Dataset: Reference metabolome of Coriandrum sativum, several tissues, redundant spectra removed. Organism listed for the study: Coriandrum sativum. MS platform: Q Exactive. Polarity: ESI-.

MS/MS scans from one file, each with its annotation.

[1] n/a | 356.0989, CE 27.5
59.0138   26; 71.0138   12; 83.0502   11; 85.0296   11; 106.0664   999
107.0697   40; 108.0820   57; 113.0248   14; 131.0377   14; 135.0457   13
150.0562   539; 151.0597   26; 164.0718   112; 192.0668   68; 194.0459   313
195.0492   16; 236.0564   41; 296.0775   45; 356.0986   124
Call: Ion C15H18NO9-, likely [M-H]- of C15H19NO9; structure open. Likely class: Pyridines and derivatives.
Peaks:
356.0986 C15H18NO9- precursor
296.0775 C13H14NO7- (C2H4O2 lost)
236.0564 C11H10NO5-
194.0459 C9H8NO4-
192.0668 C10H10NO3-
164.0718 C9H10NO2-
150.0562 C8H8NO2-
108.0820 C7H10N-
106.0664 C7H8N-

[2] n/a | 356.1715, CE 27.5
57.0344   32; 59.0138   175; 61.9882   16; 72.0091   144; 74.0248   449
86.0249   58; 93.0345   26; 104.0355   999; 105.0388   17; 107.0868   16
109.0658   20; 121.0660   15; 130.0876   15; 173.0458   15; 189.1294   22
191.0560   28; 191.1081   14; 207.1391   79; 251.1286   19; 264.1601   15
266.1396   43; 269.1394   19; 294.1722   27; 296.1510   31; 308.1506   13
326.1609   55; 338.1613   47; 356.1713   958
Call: Ion C17H26NO7-, likely [M-H]- of C17H27NO7; structure open.
Peaks:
356.1713 C17H26NO7- precursor
338.1613 C17H24NO6- (H2O lost)
326.1609 C16H24NO6- (CH2O lost)
266.1396 C14H20NO4- (C3H6O3 lost)
207.1391 C13H19O2-
104.0355 C3H6NO3-
86.0249 C3H4NO2-
74.0248 C2H4NO2-
72.0091 C2H2NO2-
59.0138 C2H3O2-

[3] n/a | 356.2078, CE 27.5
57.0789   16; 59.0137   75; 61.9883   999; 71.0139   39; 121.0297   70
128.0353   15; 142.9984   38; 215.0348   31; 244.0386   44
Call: The ion is C18H30NO6-.
Peaks:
121.0297 C7H5O2-
59.0137 C2H3O2-

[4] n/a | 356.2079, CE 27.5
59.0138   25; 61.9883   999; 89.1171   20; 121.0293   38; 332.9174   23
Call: The ion is C18H30NO6-.

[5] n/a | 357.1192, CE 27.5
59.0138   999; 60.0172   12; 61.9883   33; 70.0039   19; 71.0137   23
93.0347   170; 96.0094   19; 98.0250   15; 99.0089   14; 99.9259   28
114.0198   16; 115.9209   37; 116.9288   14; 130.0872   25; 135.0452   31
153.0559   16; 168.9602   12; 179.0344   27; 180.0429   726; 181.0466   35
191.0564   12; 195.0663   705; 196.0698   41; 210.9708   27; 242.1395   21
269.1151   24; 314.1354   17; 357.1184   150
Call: Ion C16H21O9-, likely [M-H]- of C16H22O9; structure open. Likely class: Organooxygen compounds.
Peaks:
357.1184 C16H21O9- precursor
195.0663 C10H11O4-
180.0429 C9H8O4-•
93.0347 C6H5O-
59.0138 C2H3O2-

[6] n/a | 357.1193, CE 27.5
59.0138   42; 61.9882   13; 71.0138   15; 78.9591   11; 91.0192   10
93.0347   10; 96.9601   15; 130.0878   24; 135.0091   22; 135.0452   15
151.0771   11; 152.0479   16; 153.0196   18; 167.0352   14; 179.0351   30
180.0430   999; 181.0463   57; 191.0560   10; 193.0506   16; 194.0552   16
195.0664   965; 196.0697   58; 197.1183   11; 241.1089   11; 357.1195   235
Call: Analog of 2-(3-hydroxy-5-methoxyphenoxy)-6-(hydroxymethyl)oxane-3,4,5-triol (COc1cc(O)cc(OC2OC(CO)C(O)C(O)C2O)c1); mass difference +56.0262, +C3H4O. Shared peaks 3, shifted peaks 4. Formula C16H22O9, [M-H]-. Treat the relationship as a lead only.
Peaks:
357.1195 C16H21O9- precursor
195.0664 C10H11O4-
180.0430 C9H8O4-•
71.0138 C3H3O2-
59.0138 C2H3O2-

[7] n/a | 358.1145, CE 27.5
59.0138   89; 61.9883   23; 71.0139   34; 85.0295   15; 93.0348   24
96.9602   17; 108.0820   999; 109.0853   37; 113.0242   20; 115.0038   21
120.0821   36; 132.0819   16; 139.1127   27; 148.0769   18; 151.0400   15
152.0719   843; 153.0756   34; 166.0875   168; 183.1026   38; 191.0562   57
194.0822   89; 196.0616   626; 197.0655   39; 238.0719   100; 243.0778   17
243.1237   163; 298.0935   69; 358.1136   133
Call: Ion C15H20NO9-, likely [M-H]- of C15H21NO9; structure open.
Peaks:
358.1136 C15H20NO9- precursor
298.0935 C13H16NO7- (C2H4O2 lost)
243.1237 C12H19O5-
238.0719 C11H12NO5-
196.0616 C9H10NO4-
194.0822 C10H12NO3-
191.0562 C7H11O6-
166.0875 C9H12NO2-
152.0719 C8H10NO2-
108.0820 C7H10N-
59.0138 C2H3O2-

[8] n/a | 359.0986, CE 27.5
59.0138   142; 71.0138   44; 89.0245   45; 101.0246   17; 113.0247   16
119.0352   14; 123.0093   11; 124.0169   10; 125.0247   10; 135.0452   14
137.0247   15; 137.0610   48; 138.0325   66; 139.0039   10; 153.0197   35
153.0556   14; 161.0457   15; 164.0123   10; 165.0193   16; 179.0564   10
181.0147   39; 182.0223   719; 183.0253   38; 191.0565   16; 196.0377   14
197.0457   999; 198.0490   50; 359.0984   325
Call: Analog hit: 2-(3-hydroxy-5-methoxyphenoxy)-6-(hydroxymethyl)oxane-3,4,5-triol | COc1cc(O)cc(OC2OC(CO)C(O)C(O)C2O)c1 | [M-H]- | delta +58.0055 | +C2H2O2. 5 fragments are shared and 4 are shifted. So [M-H]- of C15H20O10. The link is tentative.
Peaks:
359.0984 C15H19O10- precursor
197.0457 C9H9O5-
182.0223 C8H6O5-•
153.0197 C7H5O4-
125.0247 C6H5O3-
113.0247 C5H5O3-
101.0246 C4H5O3-
89.0245 C3H5O3-
71.0138 C3H3O2-
59.0138 C2H3O2-

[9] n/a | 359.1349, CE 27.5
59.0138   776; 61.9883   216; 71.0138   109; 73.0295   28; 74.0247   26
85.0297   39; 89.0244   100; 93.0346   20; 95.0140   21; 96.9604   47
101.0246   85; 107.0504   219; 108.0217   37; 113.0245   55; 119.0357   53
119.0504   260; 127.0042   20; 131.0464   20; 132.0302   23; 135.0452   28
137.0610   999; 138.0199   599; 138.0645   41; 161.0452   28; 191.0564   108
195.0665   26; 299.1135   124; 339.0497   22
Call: The ion is C16H23O9-.
Peaks:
299.1135 C14H19O7- (C2H4O2 lost)
191.0564 C7H11O6-
137.0610 C8H9O2-
119.0504 C8H7O-
119.0357 C4H7O4-
113.0245 C5H5O3-
107.0504 C7H7O-
101.0246 C4H5O3-
89.0244 C3H5O3-
71.0138 C3H3O2-
59.0138 C2H3O2-

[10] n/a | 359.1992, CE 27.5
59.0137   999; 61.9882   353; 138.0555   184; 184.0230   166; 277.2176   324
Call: Unassigned.

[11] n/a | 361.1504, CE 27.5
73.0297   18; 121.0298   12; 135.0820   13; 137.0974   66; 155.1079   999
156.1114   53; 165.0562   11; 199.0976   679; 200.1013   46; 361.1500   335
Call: The ion is C16H25O9-.
Peaks:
361.1500 C16H25O9- precursor
199.0976 C10H15O4-
155.1079 C9H15O2-
137.0974 C9H13O-

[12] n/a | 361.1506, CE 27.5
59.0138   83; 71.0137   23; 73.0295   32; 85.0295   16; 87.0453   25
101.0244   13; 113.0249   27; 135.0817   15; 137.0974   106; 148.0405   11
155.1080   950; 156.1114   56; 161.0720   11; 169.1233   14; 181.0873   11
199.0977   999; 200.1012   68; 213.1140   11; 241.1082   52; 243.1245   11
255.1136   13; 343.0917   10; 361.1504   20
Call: Ion C16H25O9-, likely [M-H]- of C16H26O9; structure open.
Peaks:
361.1504 C16H25O9- precursor
241.1082 C12H17O5-
199.0977 C10H15O4-
155.1080 C9H15O2-
137.0974 C9H13O-
59.0138 C2H3O2-
Ranked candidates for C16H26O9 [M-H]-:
CC(=CCCC(C)CC(=O)O)C(=O)OC1OC(CO)C(O)C(O)C1O (in silico) (0.07)
CC(CC=CCC(C)C(=O)OC1OC(CO)C(O)C(O)C1O)C(=O)O (in silico) (0.03)
none of these (0.90)

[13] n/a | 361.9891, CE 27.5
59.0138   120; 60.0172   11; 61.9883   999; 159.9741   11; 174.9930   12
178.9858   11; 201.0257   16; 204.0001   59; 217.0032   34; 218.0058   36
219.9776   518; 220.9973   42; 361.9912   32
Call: Not annotated.

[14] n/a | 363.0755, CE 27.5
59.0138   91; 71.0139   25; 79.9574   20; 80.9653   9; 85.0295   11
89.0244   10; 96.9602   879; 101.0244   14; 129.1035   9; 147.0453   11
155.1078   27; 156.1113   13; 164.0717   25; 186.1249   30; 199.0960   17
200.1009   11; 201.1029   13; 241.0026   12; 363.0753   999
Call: Ion C14H19O9S-, likely [M-H]- of C14H20O9S; structure open. Likely class: Organooxygen compounds.
Peaks:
363.0753 C14H19O9S- precursor
96.9602 HO4S-
59.0138 C2H3O2-
Ranked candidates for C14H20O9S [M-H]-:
O=S(=O)(O)OC1C(OCCc2ccccc2)OC(CO)C(O)C1O (in silico) (0.09)
O=S(=O)(O)OC1C(O)C(CO)OC(OCCc2ccccc2)C1O (in silico) (0.04)
none of these (0.87)

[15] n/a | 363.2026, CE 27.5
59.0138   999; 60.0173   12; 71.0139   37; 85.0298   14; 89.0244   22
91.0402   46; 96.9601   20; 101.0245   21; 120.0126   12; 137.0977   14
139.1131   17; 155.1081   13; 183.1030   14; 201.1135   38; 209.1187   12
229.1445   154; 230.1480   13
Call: Ion C17H31O8-, likely [M-H]- of C17H32O8; structure open.
Peaks:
229.1445 C12H21O4-
91.0402 C3H7O3-
59.0138 C2H3O2-

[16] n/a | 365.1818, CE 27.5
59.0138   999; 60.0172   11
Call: The ion is C16H29O9-.
Peaks:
59.0138 C2H3O2-

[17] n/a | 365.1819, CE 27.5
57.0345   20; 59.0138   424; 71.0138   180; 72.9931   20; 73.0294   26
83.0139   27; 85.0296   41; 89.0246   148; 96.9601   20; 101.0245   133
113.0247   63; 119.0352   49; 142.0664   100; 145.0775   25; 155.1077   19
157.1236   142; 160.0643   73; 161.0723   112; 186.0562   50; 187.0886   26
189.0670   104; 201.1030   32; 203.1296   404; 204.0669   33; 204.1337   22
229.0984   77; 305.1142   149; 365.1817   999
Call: Ion C16H29O9-, likely [M-H]- of C16H30O9; structure open.
Peaks:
365.1817 C16H29O9- precursor
203.1296 C10H19O4-
157.1236 C9H17O2-
155.1077 C9H15O2-
119.0352 C4H7O4-
113.0247 C5H5O3-
101.0245 C4H5O3-
89.0246 C3H5O3-
85.0296 C4H5O2-
83.0139 C4H3O2-
73.0294 C3H5O2-
72.9931 C2HO3-
71.0138 C3H3O2-
59.0138 C2H3O2-
57.0345 C3H5O-

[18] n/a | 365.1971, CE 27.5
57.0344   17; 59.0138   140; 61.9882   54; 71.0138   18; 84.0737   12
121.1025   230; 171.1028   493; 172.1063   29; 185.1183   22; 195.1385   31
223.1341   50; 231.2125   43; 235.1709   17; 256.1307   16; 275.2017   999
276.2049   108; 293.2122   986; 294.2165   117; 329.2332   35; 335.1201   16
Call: Ion C20H29O6-, likely [M-H]- of C20H30O6; structure open.
Peaks:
293.2122 C18H29O3- (C2O3 lost)
275.2017 C18H27O2- (C2H2O4 lost)
231.2125 C17H27-
223.1341 C13H19O3-
171.1028 C9H15O3-
121.1025 C9H13-
59.0138 C2H3O2-
Ranked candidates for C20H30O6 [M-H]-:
CCC=CCC=CC=CC(CCCCCCCC(=O)O)OC(=O)C(=O)O (in silico) (0.12)
none of these (0.88)

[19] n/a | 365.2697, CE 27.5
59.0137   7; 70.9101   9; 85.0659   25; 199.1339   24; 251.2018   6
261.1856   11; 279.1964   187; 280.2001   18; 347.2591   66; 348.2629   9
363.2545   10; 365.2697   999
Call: Ion C22H37O4-, likely [M-H]- of C22H38O4; structure open.
Peaks:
365.2697 C22H37O4- precursor
347.2591 C22H35O3- (H2O lost)
279.1964 C17H27O3- (C5H10O lost)
261.1856 C17H25O2-
199.1339 C11H19O3-
85.0659 C5H9O-
Ranked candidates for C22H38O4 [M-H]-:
CCCCC(O)c1oc(CCCCCCCCCCC(=O)O)c(C)c1C (in silico) (0.09)
CC(C)=CCCC(C)(O)CCC1CCC(=O)C1CCCCCCC(=O)O (0.06)
none of these (0.85)

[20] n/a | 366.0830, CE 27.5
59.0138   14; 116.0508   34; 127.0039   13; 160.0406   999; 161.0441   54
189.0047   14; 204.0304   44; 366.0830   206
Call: Ion C16H16NO9-, likely [M-H]- of C16H17NO9; structure open.
Peaks:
366.0830 C16H16NO9- precursor
204.0304 C10H6NO4-
160.0406 C9H6NO2-
Ranked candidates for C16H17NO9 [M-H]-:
Xanthurenate-8-O-glucoside, O=C(O)c1cc(O)c2cccc(OC3OC(CO)C(O)C(O)C3O)c2n1 (0.35)
Zeanoside B, O=C(O)c1cc(=O)[nH]c2c(OC3OC(CO)C(O)C(O)C3O)cccc12 (0.16)
O=C(O)c1cc(OC2OC(CO)C(O)C(O)C2O)nc2c(O)cccc12 (in silico) (0.03)
none of these (0.46)
